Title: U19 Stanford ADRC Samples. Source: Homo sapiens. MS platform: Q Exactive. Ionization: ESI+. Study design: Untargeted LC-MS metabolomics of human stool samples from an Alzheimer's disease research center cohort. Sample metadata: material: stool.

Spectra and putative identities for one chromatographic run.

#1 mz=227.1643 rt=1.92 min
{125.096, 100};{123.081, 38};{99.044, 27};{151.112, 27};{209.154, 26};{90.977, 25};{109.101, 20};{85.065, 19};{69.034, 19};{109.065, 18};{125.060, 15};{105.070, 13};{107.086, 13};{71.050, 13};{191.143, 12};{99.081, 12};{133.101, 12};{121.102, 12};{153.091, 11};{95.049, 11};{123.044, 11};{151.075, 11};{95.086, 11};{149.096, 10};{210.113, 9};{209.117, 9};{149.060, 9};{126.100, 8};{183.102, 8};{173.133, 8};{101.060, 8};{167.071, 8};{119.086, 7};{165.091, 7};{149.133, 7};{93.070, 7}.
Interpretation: The ion is C13H23O3+. Confidence 1.00.
Peak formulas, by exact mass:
  69.034 C4H5O+
  71.050 C4H7O+
  85.065 C5H9O+
  93.070 C7H9+
  95.049 C6H7O+
  95.086 C7H11+
  99.044 C5H7O2+
  99.081 C6H11O+
  101.060 C5H9O2+
  105.070 C8H9+
  107.086 C8H11+
  109.065 C7H9O+
  109.101 C8H13+
  119.086 C9H11+
  121.102 C9H13+
  123.044 C7H7O2+
  123.081 C8H11O+
  125.060 C7H9O2+
  125.096 C8H13O+
  133.101 C10H13+ (C3H10O3 lost)
  149.096 C10H13O+ (C3H10O2 lost)
  149.133 C11H17+ (C2H6O3 lost)
  151.112 C10H15O+ (C3H8O2 lost)
  153.091 C9H13O2+ (C4H10O lost)
  165.091 C10H13O2+ (C3H10O lost)
  173.133 C13H17+ (3 H2O lost)
  183.102 C10H15O3+ (C3H8 lost)
  191.143 C13H19O+ (2 H2O lost)
  209.154 C13H21O2+ (H2O lost)

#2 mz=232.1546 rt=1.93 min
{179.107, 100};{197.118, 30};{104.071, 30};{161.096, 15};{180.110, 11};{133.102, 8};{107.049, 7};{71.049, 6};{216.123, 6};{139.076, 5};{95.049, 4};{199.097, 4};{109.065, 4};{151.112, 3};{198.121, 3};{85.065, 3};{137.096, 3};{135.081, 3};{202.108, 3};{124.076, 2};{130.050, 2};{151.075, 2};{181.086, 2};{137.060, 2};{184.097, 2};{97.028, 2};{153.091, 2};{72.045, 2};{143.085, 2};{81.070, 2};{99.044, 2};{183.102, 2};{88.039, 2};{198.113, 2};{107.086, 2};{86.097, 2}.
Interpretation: The ion is C11H22NO4+. Confidence 1.00.
Peak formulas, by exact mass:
  71.049 C4H7O+
  107.049 C7H7O+
  133.102 C10H13+ (CH9NO4 lost)
  139.076 C8H11O2+ (C3H11NO2 lost)
  161.096 C11H13O+ (H9NO3 lost)
  179.107 C11H15O2+ (2 H2O + NH3 lost)
  197.118 C11H17O3+ (H2O + NH3 lost)
  216.123 C10H18NO4+ (CH4 lost)

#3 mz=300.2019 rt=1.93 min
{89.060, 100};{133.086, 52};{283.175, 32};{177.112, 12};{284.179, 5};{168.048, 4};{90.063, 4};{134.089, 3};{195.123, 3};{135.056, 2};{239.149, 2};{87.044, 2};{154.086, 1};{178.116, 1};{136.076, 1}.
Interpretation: C12H26O7, seen as [M+NH4]+; assigned to Hexaethylene glycol, OCCOCCOCCOCCOCCOCCO. Class: Organooxygen compounds. Confidence 0.94.
Peak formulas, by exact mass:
  89.060 C4H9O2+
  133.086 C6H13O3+
  283.175 C12H27O7+ (NH3 lost)
Chance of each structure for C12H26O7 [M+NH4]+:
  Hexaethylene glycol, OCCOCCOCCOCCOCCOCCO, p=94%
  something else, p=6%

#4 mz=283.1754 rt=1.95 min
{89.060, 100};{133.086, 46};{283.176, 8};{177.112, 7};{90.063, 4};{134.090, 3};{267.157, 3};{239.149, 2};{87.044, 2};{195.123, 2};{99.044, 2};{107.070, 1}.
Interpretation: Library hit: Hexaethylene glycol; C12H26O7; [M+H]+; OCCOCCOCCOCCOCCOCCO. Compound class: Organic oxygen compounds / Organooxygen compounds. May be an in-source fragment of 3.
Peak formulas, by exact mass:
  87.044 C4H7O2+
  89.060 C4H9O2+
  133.086 C6H13O3+
  177.112 C8H17O4+
  195.123 C8H19O5+ (C4H8O2 lost)
  239.149 C10H23O6+ (C2H4O lost)
  283.176 C12H27O7+ precursor

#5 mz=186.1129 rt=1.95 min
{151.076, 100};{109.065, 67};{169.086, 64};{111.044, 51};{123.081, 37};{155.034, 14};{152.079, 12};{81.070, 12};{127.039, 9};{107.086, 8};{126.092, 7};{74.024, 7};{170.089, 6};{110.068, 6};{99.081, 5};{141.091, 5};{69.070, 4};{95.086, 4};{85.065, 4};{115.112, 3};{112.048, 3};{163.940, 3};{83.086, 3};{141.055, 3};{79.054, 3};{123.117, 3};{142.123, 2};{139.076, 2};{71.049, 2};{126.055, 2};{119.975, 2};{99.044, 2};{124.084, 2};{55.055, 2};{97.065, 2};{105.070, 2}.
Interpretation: The ion is C9H16NO3+. Confidence 0.99.
Peak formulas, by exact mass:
  69.070 C5H9+
  81.070 C6H9+
  95.086 C7H11+ (C2H5NO3 lost)
  99.081 C6H11O+ (C3H5NO2 lost)
  107.086 C8H11+ (CH5NO3 lost)
  109.065 C7H9O+ (C2H7NO2 lost)
  111.044 C6H7O2+ (C3H9NO lost)
  123.081 C8H11O+ (CH5NO2 lost)
  127.039 C6H7O3+ (C3H9N lost)
  141.091 C8H13O2+ (CH3NO lost)
  151.076 C9H11O2+ (H2O + NH3 lost)
  169.086 C9H13O3+ (NH3 lost)

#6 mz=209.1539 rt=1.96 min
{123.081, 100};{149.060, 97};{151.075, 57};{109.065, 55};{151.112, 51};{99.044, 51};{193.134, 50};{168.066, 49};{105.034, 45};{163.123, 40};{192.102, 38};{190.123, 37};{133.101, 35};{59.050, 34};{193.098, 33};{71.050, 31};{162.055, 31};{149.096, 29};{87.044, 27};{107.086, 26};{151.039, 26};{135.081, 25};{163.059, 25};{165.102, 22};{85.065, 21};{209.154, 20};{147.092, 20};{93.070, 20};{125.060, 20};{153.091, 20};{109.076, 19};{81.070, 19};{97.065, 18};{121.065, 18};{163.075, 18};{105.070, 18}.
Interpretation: The ion is C13H21O2+. Confidence 0.99.
Peak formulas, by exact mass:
  59.050 C3H7O+
  71.050 C4H7O+
  81.070 C6H9+
  85.065 C5H9O+
  87.044 C4H7O2+
  93.070 C7H9+
  97.065 C6H9O+
  99.044 C5H7O2+
  105.034 C7H5O+
  105.070 C8H9+
  107.086 C8H11+
  109.065 C7H9O+
  121.065 C8H9O+ (C5H12O lost)
  123.081 C8H11O+ (C5H10O lost)
  125.060 C7H9O2+ (C6H12 lost)
  133.101 C10H13+ (C3H8O2 lost)
  135.081 C9H11O+ (C4H10O lost)
  149.096 C10H13O+ (C3H8O lost)
  151.075 C9H11O2+ (C4H10 lost)
  151.112 C10H15O+ (C3H6O lost)
  153.091 C9H13O2+ (C4H8 lost)
  209.154 C13H21O2+ precursor
Chance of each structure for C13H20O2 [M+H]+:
  CC(=O)C=CC12OC1(C)CCCC2(C)C, p=46%
  CC1CC=C2C(C)(C)CC(=O)CC2(C)O1, p=9%
  CC(C)C1CCC(C)C2(O)CC(=O)C=C12, p=4%
  something else, p=41%

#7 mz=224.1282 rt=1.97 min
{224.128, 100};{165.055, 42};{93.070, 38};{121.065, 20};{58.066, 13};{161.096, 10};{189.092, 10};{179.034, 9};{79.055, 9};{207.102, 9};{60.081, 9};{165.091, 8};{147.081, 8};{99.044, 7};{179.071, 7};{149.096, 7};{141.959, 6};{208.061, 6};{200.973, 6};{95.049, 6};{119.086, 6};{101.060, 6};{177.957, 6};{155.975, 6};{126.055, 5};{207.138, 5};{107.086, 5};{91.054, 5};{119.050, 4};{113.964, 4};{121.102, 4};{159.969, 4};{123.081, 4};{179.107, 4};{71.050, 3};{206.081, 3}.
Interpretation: The ion is C12H18NO3+. Confidence 1.00.
Peak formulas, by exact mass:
  71.050 C4H7O+
  79.055 C6H7+
  91.054 C7H7+
  93.070 C7H9+
  95.049 C6H7O+
  99.044 C5H7O2+
  101.060 C5H9O2+
  107.086 C8H11+
  119.050 C8H7O+
  119.086 C9H11+
  121.065 C8H9O+
  121.102 C9H13+
  123.081 C8H11O+
  147.081 C10H11O+ (C2H7NO2 lost)
  149.096 C10H13O+ (C2H5NO2 lost)
  161.096 C11H13O+ (CH5NO2 lost)
  165.055 C9H9O3+ (C3H9N lost)
  165.091 C10H13O2+ (C2H5NO lost)
  179.071 C10H11O3+ (C2H7N lost)
  179.107 C11H15O2+ (CH3NO lost)
  189.092 C12H13O2+ (H2O + NH3 lost)
  207.102 C12H15O3+ (NH3 lost)
  224.128 C12H18NO3+ precursor

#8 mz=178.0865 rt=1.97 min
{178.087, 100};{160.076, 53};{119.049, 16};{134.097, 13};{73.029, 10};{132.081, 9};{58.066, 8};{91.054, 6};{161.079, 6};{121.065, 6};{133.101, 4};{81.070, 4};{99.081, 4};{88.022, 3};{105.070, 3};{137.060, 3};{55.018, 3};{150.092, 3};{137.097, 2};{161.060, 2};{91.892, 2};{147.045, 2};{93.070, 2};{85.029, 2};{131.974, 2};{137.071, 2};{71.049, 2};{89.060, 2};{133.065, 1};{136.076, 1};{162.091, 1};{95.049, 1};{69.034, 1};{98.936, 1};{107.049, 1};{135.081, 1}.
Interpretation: The ion is C10H12NO2+. Confidence 0.99.
Peak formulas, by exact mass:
  55.018 C3H3O+
  58.066 C3H8N+
  73.029 C3H5O2+
  81.070 C6H9+ (C4H3NO2 lost)
  91.054 C7H7+ (C3H5NO2 lost)
  105.070 C8H9+ (C2H3NO2 lost)
  119.049 C8H7O+ (C2H5NO lost)
  121.065 C8H9O+ (C2H3NO lost)
  132.081 C9H10N+ (CH2O2 lost)
  134.097 C9H12N+ (CO2 lost)
  137.060 C8H9O2+ (C2H3N lost)
  150.092 C9H12NO+ (CO lost)
  160.076 C10H10NO+ (H2O lost)
  178.087 C10H12NO2+ precursor

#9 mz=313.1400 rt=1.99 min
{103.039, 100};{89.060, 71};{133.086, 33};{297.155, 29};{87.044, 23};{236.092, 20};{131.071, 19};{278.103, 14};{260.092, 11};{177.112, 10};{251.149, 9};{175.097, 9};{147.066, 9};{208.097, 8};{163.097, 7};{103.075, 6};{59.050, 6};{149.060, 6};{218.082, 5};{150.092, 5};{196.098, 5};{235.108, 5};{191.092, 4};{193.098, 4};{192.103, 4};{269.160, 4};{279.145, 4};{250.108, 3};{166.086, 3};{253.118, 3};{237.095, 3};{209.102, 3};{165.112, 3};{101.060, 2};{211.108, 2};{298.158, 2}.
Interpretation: Likely formula C14H17NO6 ([M+NH4]+, ion C14H21N2O6+). Confidence 0.77.
Peak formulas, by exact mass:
  59.050 C3H7O+
  87.044 C4H7O2+
  89.060 C4H9O2+
  103.039 C4H7O3+
  103.075 C5H11O2+
  131.071 C6H11O3+
  133.086 C6H13O3+
  147.066 C6H11O4+
  149.060 C9H9O2+
  150.092 C9H12NO+
  163.097 C7H15O4+
  175.097 C8H15O4+
  177.112 C8H17O4+
  191.092 C8H15O5+
  196.098 C10H14NO3+
  208.097 C11H14NO3+
  218.082 C12H12NO3+ (C2H9NO3 lost)
  235.108 C12H15N2O3+ (C2H6O3 lost)
  236.092 C12H14NO4+ (C2H7NO2 lost)
  260.092 C14H14NO4+ (2 H2O + NH3 lost)
  278.103 C14H16NO5+ (H2O + NH3 lost)

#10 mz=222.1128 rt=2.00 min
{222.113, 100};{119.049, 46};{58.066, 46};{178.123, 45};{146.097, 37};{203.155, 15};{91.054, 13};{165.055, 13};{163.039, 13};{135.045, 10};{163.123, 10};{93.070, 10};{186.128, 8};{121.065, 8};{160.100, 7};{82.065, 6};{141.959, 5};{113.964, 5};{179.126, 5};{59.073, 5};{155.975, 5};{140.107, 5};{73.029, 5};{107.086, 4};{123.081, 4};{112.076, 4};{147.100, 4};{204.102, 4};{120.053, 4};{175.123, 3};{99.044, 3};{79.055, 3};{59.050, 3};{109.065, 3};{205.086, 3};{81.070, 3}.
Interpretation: Ion formula probably C12H16NO3+. Confidence 0.84.
Peak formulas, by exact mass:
  58.066 C3H8N+
  59.050 C3H7O+
  73.029 C3H5O2+
  79.055 C6H7+
  81.070 C6H9+
  82.065 C5H8N+
  91.054 C7H7+
  93.070 C7H9+
  99.044 C5H7O2+
  107.086 C8H11+
  109.065 C7H9O+
  112.076 C6H10NO+
  119.049 C8H7O+
  121.065 C8H9O+
  123.081 C8H11O+ (C4H5NO2 lost)
  135.045 C8H7O2+ (C4H9NO lost)
  140.107 C8H14NO+ (C4H2O2 lost)
  146.097 C10H12N+ (C2H4O3 lost)
  163.039 C9H7O3+ (C3H9N lost)
  165.055 C9H9O3+ (C3H7N lost)
  178.123 C11H16NO+ (CO2 lost)
  204.102 C12H14NO2+ (H2O lost)
  205.086 C12H13O3+ (NH3 lost)
  222.113 C12H16NO3+ precursor

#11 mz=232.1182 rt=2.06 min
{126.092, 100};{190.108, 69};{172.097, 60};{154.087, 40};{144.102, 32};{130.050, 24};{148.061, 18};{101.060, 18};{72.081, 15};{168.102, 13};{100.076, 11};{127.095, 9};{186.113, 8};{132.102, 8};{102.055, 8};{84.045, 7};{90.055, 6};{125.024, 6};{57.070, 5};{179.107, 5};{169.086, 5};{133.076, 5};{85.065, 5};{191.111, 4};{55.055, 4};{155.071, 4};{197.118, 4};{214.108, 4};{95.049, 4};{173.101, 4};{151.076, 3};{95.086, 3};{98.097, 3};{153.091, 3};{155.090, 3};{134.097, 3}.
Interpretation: Likely formula C10H17NO5 ([M+H]+, ion C10H18NO5+). Class: Carboxylic acids and derivatives. Confidence 0.97.
Peak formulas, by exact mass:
  55.055 C4H7+
  57.070 C4H9+
  72.081 C4H10N+
  84.045 C4H6NO+
  85.065 C5H9O+
  90.055 C3H8NO2+
  100.076 C5H10NO+
  101.060 C5H9O2+
  102.055 C4H8NO2+
  125.024 C6H5O3+
  126.092 C7H12NO+
  130.050 C5H8NO3+
  132.102 C6H14NO2+
  144.102 C7H14NO2+ (C3H4O3 lost)
  148.061 C5H10NO4+ (C5H8O lost)
  154.087 C8H12NO2+ (C2H6O3 lost)
  155.071 C8H11O3+ (C2H7NO2 lost)
  168.102 C9H14NO2+ (CH2O2 + H2O lost)
  169.086 C9H13O3+ (CH5NO2 lost)
  172.097 C8H14NO3+ (C2H4O2 lost)
  186.113 C9H16NO3+ (CH2O2 lost)
  190.108 C8H16NO4+ (C2H2O lost)

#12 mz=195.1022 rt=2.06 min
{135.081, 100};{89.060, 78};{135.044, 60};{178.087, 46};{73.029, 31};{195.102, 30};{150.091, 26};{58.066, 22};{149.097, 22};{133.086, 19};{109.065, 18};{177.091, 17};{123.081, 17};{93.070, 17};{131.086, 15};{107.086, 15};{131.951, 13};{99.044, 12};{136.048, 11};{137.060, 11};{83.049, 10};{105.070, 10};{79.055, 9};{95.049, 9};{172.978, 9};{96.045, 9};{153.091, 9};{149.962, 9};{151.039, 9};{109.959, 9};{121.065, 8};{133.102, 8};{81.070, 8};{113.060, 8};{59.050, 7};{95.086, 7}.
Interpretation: The ion is C11H15O3+. Confidence 1.00.
Peak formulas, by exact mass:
  59.050 C3H7O+
  73.029 C3H5O2+
  79.055 C6H7+
  81.070 C6H9+
  83.049 C5H7O+
  93.070 C7H9+
  95.049 C6H7O+
  95.086 C7H11+
  99.044 C5H7O2+ (C6H8O lost)
  105.070 C8H9+ (C3H6O3 lost)
  107.086 C8H11+ (C3H4O3 lost)
  109.065 C7H9O+ (C4H6O2 lost)
  113.060 C6H9O2+ (C5H6O lost)
  121.065 C8H9O+ (C3H6O2 lost)
  123.081 C8H11O+ (C3H4O2 lost)
  131.086 C10H11+ (CH2O2 + H2O lost)
  133.102 C10H13+ (CH2O3 lost)
  135.044 C8H7O2+ (C3H8O lost)
  135.081 C9H11O+ (C2H4O2 lost)
  137.060 C8H9O2+ (C3H6O lost)
  149.097 C10H13O+ (CH2O2 lost)
  151.039 C8H7O3+ (C3H8 lost)
  153.091 C9H13O2+ (C2H2O lost)
  177.091 C11H13O2+ (H2O lost)
  195.102 C11H15O3+ precursor

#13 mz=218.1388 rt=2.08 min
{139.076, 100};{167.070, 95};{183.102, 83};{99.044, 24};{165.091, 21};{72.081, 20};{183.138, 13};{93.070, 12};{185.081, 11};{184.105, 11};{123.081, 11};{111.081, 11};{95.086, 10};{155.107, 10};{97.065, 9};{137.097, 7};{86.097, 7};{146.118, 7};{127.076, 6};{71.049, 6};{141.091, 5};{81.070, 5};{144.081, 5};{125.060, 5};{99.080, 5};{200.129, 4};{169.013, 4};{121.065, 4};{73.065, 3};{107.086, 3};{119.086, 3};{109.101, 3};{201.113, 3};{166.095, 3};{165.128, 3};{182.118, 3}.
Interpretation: The ion is C10H20NO4+. Confidence 1.00.
Peak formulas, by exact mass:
  71.049 C4H7O+
  81.070 C6H9+
  93.070 C7H9+
  95.086 C7H11+
  97.065 C6H9O+
  99.044 C5H7O2+
  99.080 C6H11O+
  111.081 C7H11O+
  123.081 C8H11O+ (C2H9NO3 lost)
  125.060 C7H9O2+ (C3H11NO2 lost)
  127.076 C7H11O2+ (C3H9NO2 lost)
  137.097 C9H13O+ (CH7NO3 lost)
  139.076 C8H11O2+ (C2H9NO2 lost)
  141.091 C8H13O2+ (C2H7NO2 lost)
  155.107 C9H15O2+ (CH5NO2 lost)
  165.091 C10H13O2+ (2 H2O + NH3 lost)
  183.102 C10H15O3+ (H2O + NH3 lost)
  200.129 C10H18NO3+ (H2O lost)

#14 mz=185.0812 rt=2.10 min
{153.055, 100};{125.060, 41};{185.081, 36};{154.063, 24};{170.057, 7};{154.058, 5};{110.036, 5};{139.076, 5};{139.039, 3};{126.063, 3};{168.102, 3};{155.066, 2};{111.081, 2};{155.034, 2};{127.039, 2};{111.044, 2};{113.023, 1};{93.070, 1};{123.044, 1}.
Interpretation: The ion is C9H13O4+. Confidence 1.00.
Peak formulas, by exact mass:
  125.060 C7H9O2+ (C2H4O2 lost)
  139.076 C8H11O2+ (CH2O2 lost)
  153.055 C8H9O3+ (CH4O lost)
  154.063 C8H10O3+•
  185.081 C9H13O4+ precursor

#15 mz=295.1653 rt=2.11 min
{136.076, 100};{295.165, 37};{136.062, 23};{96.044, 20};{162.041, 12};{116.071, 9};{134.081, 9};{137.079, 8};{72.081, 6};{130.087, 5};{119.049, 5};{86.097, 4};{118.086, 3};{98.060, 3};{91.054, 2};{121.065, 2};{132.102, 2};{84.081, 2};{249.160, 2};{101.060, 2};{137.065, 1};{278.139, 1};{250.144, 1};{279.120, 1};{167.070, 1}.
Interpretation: The ion is C15H23N2O4+. Class: Carboxylic acids and derivatives. Confidence 1.00.
Peak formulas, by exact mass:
  72.081 C4H10N+
  86.097 C5H12N+
  96.044 C5H6NO+
  116.071 C5H10NO2+
  119.049 C8H7O+
  130.087 C6H12NO2+
  134.081 C5H12NO3+
  136.076 C8H10NO+
  295.165 C15H23N2O4+ precursor

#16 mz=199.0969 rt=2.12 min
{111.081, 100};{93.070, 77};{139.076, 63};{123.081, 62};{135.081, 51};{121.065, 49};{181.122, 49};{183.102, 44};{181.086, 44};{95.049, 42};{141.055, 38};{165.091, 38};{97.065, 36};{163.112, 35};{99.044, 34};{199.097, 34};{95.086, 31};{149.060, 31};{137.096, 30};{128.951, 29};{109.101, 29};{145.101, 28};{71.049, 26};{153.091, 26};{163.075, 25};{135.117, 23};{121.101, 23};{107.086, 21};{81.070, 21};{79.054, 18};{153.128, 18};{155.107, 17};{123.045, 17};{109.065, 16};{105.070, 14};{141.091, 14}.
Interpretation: The ion is C10H15O4+. Confidence 0.99.
Peak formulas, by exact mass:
  71.049 C4H7O+
  79.054 C6H7+
  81.070 C6H9+
  93.070 C7H9+
  95.049 C6H7O+
  95.086 C7H11+
  97.065 C6H9O+
  99.044 C5H7O2+
  105.070 C8H9+ (C2H6O4 lost)
  107.086 C8H11+ (C2H4O4 lost)
  109.065 C7H9O+ (C3H6O3 lost)
  109.101 C8H13+ (C2H2O4 lost)
  111.081 C7H11O+ (C3H4O3 lost)
  121.065 C8H9O+ (C2H6O3 lost)
  121.101 C9H13+ (CH2O4 lost)
  123.045 C7H7O2+ (C3H8O2 lost)
  123.081 C8H11O+ (C2H4O3 lost)
  135.081 C9H11O+ (CH2O2 + H2O lost)
  137.096 C9H13O+ (CH2O3 lost)
  139.076 C8H11O2+ (C2H4O2 lost)
  141.055 C7H9O3+ (C3H6O lost)
  141.091 C8H13O2+ (C2H2O2 lost)
  149.060 C9H9O2+ (CH6O2 lost)
  153.091 C9H13O2+ (CH2O2 lost)
  155.107 C9H15O2+ (CO2 lost)
  163.075 C10H11O2+ (2 H2O lost)
  181.086 C10H13O3+ (H2O lost)
  199.097 C10H15O4+ precursor

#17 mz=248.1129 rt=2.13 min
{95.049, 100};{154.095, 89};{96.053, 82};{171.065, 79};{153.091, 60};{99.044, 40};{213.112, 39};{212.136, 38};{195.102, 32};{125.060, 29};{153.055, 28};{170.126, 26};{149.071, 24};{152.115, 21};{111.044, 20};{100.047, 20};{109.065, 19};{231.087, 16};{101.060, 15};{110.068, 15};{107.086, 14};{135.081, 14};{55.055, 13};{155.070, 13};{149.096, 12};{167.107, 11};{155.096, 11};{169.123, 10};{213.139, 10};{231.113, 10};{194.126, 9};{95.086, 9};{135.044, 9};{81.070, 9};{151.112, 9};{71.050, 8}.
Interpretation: Likely formula C10H14O6 ([M+NH4]+, ion C10H18NO6+). Confidence 0.94.
Peak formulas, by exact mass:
  55.055 C4H7+
  71.050 C4H7O+
  81.070 C6H9+
  95.049 C6H7O+
  95.086 C7H11+
  99.044 C5H7O2+
  101.060 C5H9O2+
  107.086 C8H11+
  109.065 C7H9O+
  111.044 C6H7O2+
  125.060 C7H9O2+
  135.044 C8H7O2+
  135.081 C9H11O+
  153.055 C8H9O3+ (C2H9NO3 lost)
  153.091 C9H13O2+ (CH5NO4 lost)
  155.070 C8H11O3+ (C2H7NO3 lost)
  171.065 C8H11O4+ (C2H7NO2 lost)
  231.087 C10H15O6+ (NH3 lost)

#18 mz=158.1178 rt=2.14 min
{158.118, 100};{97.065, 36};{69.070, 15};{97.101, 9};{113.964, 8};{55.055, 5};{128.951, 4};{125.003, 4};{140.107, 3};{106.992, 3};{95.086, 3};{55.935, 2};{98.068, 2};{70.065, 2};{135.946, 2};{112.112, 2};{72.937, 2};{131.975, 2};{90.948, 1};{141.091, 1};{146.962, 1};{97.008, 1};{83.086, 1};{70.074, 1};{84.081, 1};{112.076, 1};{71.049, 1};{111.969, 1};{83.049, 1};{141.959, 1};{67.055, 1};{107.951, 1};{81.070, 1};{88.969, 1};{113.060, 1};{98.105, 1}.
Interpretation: The ion is C8H16NO2+. Confidence 1.00.
Peak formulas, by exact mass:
  55.055 C4H7+
  69.070 C5H9+ (C3H7NO2 lost)
  70.065 C4H8N+ (C4H8O2 lost)
  95.086 C7H11+ (CH5NO2 lost)
  97.065 C6H9O+ (C2H7NO lost)
  97.101 C7H13+ (CH3NO2 lost)
  112.112 C7H14N+ (CH2O2 lost)
  140.107 C8H14NO+ (H2O lost)
  158.118 C8H16NO2+ precursor
